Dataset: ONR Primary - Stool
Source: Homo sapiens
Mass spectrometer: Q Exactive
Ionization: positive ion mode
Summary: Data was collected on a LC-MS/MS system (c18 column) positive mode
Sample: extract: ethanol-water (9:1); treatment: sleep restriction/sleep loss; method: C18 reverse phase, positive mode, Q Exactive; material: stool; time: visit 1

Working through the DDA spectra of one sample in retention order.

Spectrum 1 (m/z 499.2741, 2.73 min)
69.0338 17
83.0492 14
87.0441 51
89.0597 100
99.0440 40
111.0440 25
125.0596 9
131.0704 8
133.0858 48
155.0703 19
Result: Ion C22H43O12+, likely [M+H]+ of C22H42O12; structure open.
Structure candidates for C22H42O12 [M+H]+, most likely first: OCCOCCOCCOCCOC1COC2C(OCCOCCOCCOCCO)COC12 0.43 | O=C(CCCCC(=O)OCCOCCOCCOCCO)OCCOCCOCCOCCO 0.11 | other 0.46

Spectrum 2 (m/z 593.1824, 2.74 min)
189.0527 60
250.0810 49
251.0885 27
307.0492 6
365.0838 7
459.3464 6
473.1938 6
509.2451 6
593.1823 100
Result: Ion C26H34NaO14+, likely [M+Na]+ of C26H34O14; structure open.
Structure candidates for C26H34O14 [M+Na]+, most likely first: COc1cc(C(=O)OCC2OC(Oc3c(OC)cc(CC(O)CO)cc3OC)C(O)C(O)C2O)cc(OC)c1O (in silico) 0.19 | other 0.81

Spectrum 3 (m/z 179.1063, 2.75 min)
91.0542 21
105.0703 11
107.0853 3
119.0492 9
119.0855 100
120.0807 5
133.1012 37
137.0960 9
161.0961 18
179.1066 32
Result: The ion is C11H15O2+.

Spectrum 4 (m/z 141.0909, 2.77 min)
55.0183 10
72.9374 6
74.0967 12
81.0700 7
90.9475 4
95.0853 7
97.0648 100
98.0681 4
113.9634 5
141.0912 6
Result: The ion is C8H13O2+.
Structure candidates for C8H12O2 [M+H]+, most likely first: ethenyl hex-2-enoate, C=COC(=O)C=CCCC 0.23 | 6-ethenoxyhex-1-en-3-one, C=COCCCC(=O)C=C 0.07 | CCCC=CC(=O)CC=O (in silico) 0.05 | 5-oxooct-6-enal, CC=CC(=O)CCCC=O 0.04 | ethenyl 4-methylpent-2-enoate, C=COC(=O)C=CC(C)C 0.04 | other 0.57

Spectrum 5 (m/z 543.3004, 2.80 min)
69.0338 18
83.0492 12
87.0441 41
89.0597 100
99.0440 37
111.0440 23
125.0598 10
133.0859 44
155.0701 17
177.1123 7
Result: The ion is C24H47O13+.

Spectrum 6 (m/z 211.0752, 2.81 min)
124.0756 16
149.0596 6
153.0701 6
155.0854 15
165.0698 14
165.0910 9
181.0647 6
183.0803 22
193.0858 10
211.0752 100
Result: The ion is C14H11O2+.

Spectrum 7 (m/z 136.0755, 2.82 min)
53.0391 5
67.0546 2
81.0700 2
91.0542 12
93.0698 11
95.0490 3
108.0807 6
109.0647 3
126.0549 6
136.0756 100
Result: The ion is C8H10NO+.

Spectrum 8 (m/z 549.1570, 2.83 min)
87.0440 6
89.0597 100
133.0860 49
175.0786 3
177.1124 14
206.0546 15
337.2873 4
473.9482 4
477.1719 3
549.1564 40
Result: Ion C24H30NaO13+, likely [M+Na]+ of C24H30O13; structure open. Class: Tannins.
Structure candidates for C24H30O13 [M+Na]+, most likely first: COc1cc(C(=O)OCC2OC(Oc3c(OC)cc(CO)cc3OC)C(O)C(O)C2O)cc(OC)c1O (in silico) 0.17 | COc1cc(C(=O)OCC2OC(Oc3cc(OC)c(OC)c(OC)c3)C(O)C(O)C2O)cc(OC)c1O 0.05 | other 0.78

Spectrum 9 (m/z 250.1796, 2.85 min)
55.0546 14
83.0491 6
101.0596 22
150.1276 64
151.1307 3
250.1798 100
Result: The ion is C15H24NO2+.

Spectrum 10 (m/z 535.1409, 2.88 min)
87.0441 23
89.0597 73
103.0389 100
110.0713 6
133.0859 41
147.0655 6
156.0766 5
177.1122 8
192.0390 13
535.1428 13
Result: Ion C23H28NaO13+, likely [M+Na]+ of C23H28O13; structure open.
Structure candidates for C23H28O13 [M+Na]+, most likely first: COc1cc(OC2OC(COC(=O)c3cc(OC)c(O)c(OC)c3)C(O)C(O)C2O)cc(OC)c1O (in silico) 0.15 | COc1cc(C(=O)OCC2OC(Oc3c(OC)cc(O)cc3OC)C(O)C(O)C2O)cc(OC)c1O 0.03 | COc1cc(C(=O)OCC2OC(Oc3cc(O)c(OC)c(OC)c3)C(O)C(O)C2O)cc(OC)c1O 0.03 | other 0.79

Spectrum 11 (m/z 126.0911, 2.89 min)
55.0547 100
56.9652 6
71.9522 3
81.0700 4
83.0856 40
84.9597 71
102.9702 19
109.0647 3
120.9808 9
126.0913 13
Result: The ion is C7H12NO+. Class: Organonitrogen compounds.

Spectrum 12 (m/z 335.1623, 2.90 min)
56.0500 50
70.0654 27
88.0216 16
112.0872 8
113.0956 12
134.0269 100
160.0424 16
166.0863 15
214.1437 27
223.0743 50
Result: Tentative composition C14H27N2O5S+.

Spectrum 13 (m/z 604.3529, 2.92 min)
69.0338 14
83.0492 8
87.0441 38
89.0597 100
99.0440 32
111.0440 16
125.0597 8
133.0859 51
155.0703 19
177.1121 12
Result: Ion C26H54NO14+, likely [M+NH4]+ of C26H50O14; structure open.

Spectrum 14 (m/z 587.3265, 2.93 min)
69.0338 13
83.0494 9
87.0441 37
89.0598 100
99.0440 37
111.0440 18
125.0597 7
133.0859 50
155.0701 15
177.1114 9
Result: The ion is C26H51O14+.

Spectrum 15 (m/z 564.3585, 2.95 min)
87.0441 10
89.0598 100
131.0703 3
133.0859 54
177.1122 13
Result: [M+NH4]+ of dodecaethylene glycol (C24H50O13); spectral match. OCCOCCOCCOCCOCCOCCOCCOCCOCCOCCOCCOCCO. Belongs to Organic oxygen compounds > Organooxygen compounds.

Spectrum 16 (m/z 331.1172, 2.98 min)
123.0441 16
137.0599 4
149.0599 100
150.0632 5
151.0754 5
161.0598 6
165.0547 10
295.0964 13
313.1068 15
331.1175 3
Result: Ion C18H19O6+, likely [M+H]+ of C18H18O6; structure open. Class: Furanoid lignans.
Structure candidates for C18H18O6 [M+H]+, most likely first: 3,4-bis[(3,4-dihydroxyphenyl)methyl]oxolan-2-one, O=C1OCC(Cc2ccc(O)c(O)c2)C1Cc1ccc(O)c(O)c1 0.13 | O=C1OCC(Cc2cc(O)cc(O)c2)C1Cc1cc(O)cc(O)c1 (in silico) 0.06 | other 0.81

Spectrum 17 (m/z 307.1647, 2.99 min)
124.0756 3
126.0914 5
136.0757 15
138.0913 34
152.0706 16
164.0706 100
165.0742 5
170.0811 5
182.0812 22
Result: The ion is C16H23N2O4+.

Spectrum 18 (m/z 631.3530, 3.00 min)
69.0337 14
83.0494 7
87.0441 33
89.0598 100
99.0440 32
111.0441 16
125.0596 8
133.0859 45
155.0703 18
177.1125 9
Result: The ion is C28H55O15+.

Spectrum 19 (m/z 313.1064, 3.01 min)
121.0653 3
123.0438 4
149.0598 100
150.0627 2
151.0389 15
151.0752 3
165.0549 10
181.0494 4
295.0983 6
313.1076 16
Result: The ion is C18H17O5+.

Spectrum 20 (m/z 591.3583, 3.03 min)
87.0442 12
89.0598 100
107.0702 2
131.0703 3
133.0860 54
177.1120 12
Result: C26H54O14, seen as [M+H]+. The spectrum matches HO-PEG13-OH, OCCOCCOCCOCCOCCOCCOCCOCCOCCOCCOCCOCCOCCO (MSI level 2).

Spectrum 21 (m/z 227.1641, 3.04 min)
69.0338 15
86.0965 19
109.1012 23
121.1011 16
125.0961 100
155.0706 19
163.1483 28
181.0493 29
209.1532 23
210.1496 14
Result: Precursor ion composition C13H23O3+; no structure assigned.

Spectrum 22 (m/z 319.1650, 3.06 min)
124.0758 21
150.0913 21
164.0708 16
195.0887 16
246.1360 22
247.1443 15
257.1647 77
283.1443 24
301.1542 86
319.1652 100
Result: Ion C17H23N2O4+, likely [M+H]+ of C17H22N2O4; structure open.

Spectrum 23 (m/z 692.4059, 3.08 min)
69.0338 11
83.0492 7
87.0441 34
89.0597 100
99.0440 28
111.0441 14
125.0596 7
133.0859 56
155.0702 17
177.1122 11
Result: Ion C30H62NO16+, likely [M+NH4]+ of C30H58O16; structure open.

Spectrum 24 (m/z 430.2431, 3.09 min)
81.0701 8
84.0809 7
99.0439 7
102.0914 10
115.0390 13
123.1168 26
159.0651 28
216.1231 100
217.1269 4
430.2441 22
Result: The ion is C21H36NO8+. Class: Carboxylic acids and derivatives.

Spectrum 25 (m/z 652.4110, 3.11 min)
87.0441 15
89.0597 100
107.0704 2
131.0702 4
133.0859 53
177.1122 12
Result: [M+NH4]+ of C28H58O15. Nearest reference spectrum HO-PEG14-OH, OCCOCCOCCOCCOCCOCCOCCOCCOCCOCCOCCOCCOCCOCCO; the fit is partial, so an isomer is as likely.

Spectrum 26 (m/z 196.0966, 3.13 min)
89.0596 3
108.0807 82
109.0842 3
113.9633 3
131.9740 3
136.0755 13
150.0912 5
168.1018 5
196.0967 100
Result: Ion C10H14NO3+, likely [M+H]+ of C10H13NO3; structure open.
Structure candidates for C10H13NO3 [M+H]+, most likely first: 3-(5-formyl-2,4-dimethyl-1H-pyrrol-3-yl)propanoic acid, Cc1[nH]c(C=O)c(C)c1CCC(=O)O 0.47 | 3-(2-formyl-4,5-dimethyl-1H-pyrrol-3-yl)propanoic acid, Cc1[nH]c(C=O)c(CCC(=O)O)c1C 0.04 | 3-(4-ethyl-5-formyl-1H-pyrrol-3-yl)propanoic acid, CCc1c(CCC(=O)O)c[nH]c1C=O 0.03 | 3-(3-formyl-2,4-dimethylpyrrol-1-yl)propanoic acid, Cc1cn(CCC(=O)O)c(C)c1C=O 0.03 | other 0.43

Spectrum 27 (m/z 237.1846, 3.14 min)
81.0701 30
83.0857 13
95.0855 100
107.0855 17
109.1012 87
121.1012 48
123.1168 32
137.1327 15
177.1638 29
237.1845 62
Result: Ion C15H25O2+, likely [M+H]+ of C15H24O2; structure open.

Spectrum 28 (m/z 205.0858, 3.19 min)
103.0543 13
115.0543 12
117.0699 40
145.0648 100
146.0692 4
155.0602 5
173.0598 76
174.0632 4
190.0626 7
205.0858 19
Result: The ion is C12H13O3+. Class: Naphthalenes.

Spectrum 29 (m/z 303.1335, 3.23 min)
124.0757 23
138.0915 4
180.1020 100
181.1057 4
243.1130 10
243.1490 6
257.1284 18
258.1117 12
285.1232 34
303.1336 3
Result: Ion C16H19N2O4+, likely [M+H]+ of C16H18N2O4; structure open.
Structure candidates for C16H18N2O4 [M+H]+, most likely first: C=CC1=C(C)C(=CC2=C(C)C(CCC(=O)O)C(=O)N2)NC1=O 0.17 | other 0.83

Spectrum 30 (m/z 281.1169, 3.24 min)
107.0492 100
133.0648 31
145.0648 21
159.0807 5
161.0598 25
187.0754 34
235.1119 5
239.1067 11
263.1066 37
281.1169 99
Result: The ion is C18H17O3+.

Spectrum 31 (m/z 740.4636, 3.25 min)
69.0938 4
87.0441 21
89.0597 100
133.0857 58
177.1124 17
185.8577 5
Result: [M+NH4]+ of C32H66O17: HO-PEG16-OH, OCCOCCOCCOCCOCCOCCOCCOCCOCCOCCOCCOCCOCCOCCOCCOCCO, or an isomer much like it. Class: Organooxygen compounds.
Structure candidates for C32H66O17 [M+NH4]+, most likely first: HO-PEG16-OH, OCCOCCOCCOCCOCCOCCOCCOCCOCCOCCOCCOCCOCCOCCOCCOCCO 0.50 | other 0.50

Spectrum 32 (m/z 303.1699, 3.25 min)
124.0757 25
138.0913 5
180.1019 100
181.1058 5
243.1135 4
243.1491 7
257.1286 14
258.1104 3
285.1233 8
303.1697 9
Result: Tentative composition C17H23N2O3+.

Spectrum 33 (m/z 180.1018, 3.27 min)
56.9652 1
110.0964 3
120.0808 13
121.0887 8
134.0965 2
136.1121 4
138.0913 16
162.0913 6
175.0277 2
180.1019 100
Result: The ion is C10H14NO2+.

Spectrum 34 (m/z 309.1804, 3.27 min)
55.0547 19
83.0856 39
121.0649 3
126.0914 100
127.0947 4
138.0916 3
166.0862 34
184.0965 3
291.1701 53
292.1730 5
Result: Tentative composition C16H25N2O4+. Another ion of the same compound would help confirm this.

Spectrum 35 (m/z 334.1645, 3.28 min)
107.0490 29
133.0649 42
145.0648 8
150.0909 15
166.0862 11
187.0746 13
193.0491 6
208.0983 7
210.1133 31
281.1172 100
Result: The ion is C18H24NO5+.

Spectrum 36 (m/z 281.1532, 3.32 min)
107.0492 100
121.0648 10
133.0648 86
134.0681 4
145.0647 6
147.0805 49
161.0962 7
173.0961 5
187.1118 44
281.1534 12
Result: The ion is C19H21O2+.

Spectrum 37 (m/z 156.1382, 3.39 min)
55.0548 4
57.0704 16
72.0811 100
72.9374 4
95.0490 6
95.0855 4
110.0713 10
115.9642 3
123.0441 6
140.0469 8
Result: The ion is C9H18NO+.

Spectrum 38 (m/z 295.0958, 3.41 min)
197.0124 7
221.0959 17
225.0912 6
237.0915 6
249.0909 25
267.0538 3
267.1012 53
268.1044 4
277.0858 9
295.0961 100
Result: The ion is C18H15O4+.
